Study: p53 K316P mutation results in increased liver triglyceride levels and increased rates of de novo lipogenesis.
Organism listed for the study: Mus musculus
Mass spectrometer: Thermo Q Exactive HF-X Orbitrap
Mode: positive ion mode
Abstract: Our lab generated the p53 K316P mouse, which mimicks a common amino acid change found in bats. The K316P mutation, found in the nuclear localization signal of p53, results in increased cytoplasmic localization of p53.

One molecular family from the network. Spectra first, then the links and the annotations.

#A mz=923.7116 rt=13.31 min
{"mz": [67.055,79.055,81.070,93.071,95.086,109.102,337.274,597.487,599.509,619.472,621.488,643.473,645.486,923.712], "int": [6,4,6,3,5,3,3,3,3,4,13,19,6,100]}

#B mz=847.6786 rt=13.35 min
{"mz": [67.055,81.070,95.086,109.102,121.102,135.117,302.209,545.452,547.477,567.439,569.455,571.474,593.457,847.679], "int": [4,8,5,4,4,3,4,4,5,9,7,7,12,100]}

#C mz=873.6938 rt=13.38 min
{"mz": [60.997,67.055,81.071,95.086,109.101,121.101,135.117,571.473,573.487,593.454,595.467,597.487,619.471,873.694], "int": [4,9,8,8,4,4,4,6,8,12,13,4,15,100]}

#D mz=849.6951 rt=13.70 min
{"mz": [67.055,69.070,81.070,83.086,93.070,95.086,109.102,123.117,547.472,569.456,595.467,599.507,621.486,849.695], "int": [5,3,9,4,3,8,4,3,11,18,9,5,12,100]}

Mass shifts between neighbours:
C vs B: delta m/z 26.015, +C2H2
D vs B: delta m/z 2.016, +H2
A vs C: delta m/z 50.018, +C4H2

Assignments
B: Ion C53H92NaO6+, likely [M+Na]+ of C53H92O6; structure open. Likely class: Glycerolipids.
C: Ion formula probably C55H94NaO6+.
D: Ion formula probably C53H94NaO6+.
A: Ion formula probably C59H96NaO6+.
